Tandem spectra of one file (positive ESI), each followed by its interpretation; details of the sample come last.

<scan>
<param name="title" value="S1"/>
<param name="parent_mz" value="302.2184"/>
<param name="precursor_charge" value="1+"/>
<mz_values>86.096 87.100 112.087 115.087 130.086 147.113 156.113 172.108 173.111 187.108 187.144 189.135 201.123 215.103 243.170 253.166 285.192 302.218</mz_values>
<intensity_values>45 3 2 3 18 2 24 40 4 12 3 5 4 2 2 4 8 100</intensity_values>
<ann>"C5H12N+" "" "C5H10N3+" "C5H11N2O+" "C6H12NO2+" "C6H15N2O2+" "C7H14N3O+" "C7H14N3O2+" "" "C8H15N2O3+" "C9H19N2O2+" "C7H17N4O2+" "C9H17N2O3+" "" "C12H23N2O3+ (CH5N3 lost)" "C12H21N4O2+ (CH7NO lost)" "C13H25N4O3+ (NH3 lost)" "precursor"</ann>
</scan>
Likely formula C13H27N5O3 ([M+H]+, ion C13H28N5O3+). Class: Carboxylic acids and derivatives. Estimated probability 0.99. tR 32 s.

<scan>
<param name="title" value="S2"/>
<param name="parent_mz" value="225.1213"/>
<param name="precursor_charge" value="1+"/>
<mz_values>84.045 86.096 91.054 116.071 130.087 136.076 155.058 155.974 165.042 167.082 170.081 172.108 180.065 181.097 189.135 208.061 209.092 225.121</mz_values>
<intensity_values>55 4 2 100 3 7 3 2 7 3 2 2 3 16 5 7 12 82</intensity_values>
<ann>"C4H6NO+" "" "" "C5H10NO2+" "" "C8H10NO+ (CH8NNaO2 lost)" "" "" "" "" "" "" "" "" "" "" "" "precursor"</ann>
</scan>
Composition C9H18N2NaO3+; not identified further. Another ion of the same compound would help confirm this. Estimated probability 0.92. tR 34 s.

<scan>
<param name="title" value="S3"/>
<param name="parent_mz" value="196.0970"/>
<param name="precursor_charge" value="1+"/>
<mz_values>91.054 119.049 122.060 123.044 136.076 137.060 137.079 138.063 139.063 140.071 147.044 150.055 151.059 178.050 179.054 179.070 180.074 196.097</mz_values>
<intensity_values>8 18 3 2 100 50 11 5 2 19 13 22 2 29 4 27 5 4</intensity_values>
<ann>"C7H7+" "C8H7O+ (C2H7NO2 lost)" "" "" "C8H10NO+ (C2H4O2 lost)" "C8H9O2+ (C2H5NO lost)" "" "" "" "" "C9H7O2+ (CH7NO lost)" "" "" "" "" "C10H11O3+ (NH3 lost)" "" "precursor"</ann>
</scan>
Formula C10H13NO3, ion [M+H]+. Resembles Tyrosine methyl ester (COC(=O)C(N)Cc1ccc(O)cc1) but not peak for peak; possibly an isomer. (Carboxylic acids and derivatives). tR 39 s.

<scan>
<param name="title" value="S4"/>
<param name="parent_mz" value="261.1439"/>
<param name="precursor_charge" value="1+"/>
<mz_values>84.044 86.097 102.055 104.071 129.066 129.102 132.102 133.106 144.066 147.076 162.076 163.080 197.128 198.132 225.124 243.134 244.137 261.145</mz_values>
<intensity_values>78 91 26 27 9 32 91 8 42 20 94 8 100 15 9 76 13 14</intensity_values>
<ann>"C4H6NO+" "C5H12N+" "C4H8NO2+" "C4H10NO2+" "C5H9N2O2+" "C6H13N2O+" "C6H14NO2+" "" "C6H10NO3+" "C5H11N2O3+" "C6H12NO4+ (C5H9NO lost)" "" "C10H17N2O2+ (CH2O2 + H2O lost)" "" "C11H17N2O3+ (2 H2O lost)" "C11H19N2O4+ (H2O lost)" "" "precursor"</ann>
</scan>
Likely formula C11H20N2O5 ([M+H]+, ion C11H21N2O5+). Class: Carboxylic acids and derivatives. Estimated probability 0.99. tR 42 s.
Possible structures for C11H20N2O5 [M+H]+ (probability): Glu-Leu, CC(C)CC(NC(=O)C(N)CCC(=O)O)C(=O)O (0.08) | glutamylisoleucine, CCC(C)C(NC(=O)C(N)CCC(=O)O)C(=O)O (0.05) | none of these (0.87)

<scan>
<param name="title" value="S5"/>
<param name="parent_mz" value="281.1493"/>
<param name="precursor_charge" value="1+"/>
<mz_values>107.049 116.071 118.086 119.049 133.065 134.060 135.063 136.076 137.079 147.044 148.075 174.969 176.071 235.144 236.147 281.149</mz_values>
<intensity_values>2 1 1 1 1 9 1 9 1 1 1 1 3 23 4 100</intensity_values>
<ann>"C7H7O+" "" "" "" "C9H9O+" "C8H8NO+" "" "C8H10NO+" "" "" "" "" "C10H10NO2+" "C13H19N2O2+ (CH2O2 lost)" "" "precursor"</ann>
</scan>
Ion formula probably C14H21N2O4+. Class: Carboxylic acids and derivatives. Estimated probability 0.90. tR 43 s.

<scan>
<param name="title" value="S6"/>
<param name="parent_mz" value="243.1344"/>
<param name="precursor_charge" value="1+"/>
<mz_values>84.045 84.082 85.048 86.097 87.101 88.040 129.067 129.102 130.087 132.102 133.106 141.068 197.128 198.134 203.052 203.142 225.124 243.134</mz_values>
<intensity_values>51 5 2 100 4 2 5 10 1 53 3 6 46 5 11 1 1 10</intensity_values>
<ann>"C4H6NO+" "C5H10N+" "" "C5H12N+" "" "" "" "" "C6H12NO2+" "C6H14NO2+" "" "" "C10H17N2O2+ (CH2O2 lost)" "" "" "" "C11H17N2O3+ (H2O lost)" "precursor"</ann>
</scan>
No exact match. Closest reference: Pyroglutamylvaline, CC(C)C(NC(=O)C1CCC(=O)N1)C(=O)O ([M+H]+ 229.1183), shifted by +14.0157 (+CH2). So [M+H]+ of C11H18N2O4. Most simply one more CH2 (methylated form or homolog), position undetermined. The link is tentative. Possibly an in-source product of S4. tR 44 s.

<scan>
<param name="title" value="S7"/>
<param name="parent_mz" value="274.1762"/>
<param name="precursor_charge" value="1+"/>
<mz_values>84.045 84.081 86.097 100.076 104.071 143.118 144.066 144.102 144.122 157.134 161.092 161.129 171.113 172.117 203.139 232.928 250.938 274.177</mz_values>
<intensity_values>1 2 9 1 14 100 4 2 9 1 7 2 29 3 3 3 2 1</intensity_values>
<ann>"" "" "C5H12N+" "" "C4H10NO2+" "C7H15N2O+" "C6H10NO3+" "" "" "" "C6H13N2O3+" "" "C8H15N2O2+" "" "" "" "" "precursor"</ann>
</scan>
Likely formula C12H23N3O4 ([M+H]+, ion C12H24N3O4+). Estimated probability 0.99. tR 44 s.

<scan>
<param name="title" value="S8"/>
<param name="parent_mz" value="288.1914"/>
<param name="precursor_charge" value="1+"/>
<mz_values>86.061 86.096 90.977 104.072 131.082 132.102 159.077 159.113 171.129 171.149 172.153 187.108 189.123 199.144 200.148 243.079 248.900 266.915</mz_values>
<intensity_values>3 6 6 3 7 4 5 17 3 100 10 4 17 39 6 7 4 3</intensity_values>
<ann>"" "C5H12N+" "" "" "C5H11N2O2+" "" "C6H11N2O3+" "C7H15N2O2+" "" "C9H19N2O+" "" "" "C8H17N2O3+ (C5H9NO lost)" "C10H19N2O2+ (C3H7NO2 lost)" "" "" "" ""</ann>
</scan>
Likely formula C13H25N3O4 ([M+H]+, ion C13H26N3O4+). Estimated probability 0.98. tR 47 s.

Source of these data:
Organism: Zea mays
Instrument: Q-Exactive
Preparation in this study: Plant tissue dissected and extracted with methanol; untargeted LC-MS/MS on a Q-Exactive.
Treatment: untreated control
Material: corn plant tissue
Extract: methanol
Dataset: Corn-Bacillus Interaction V
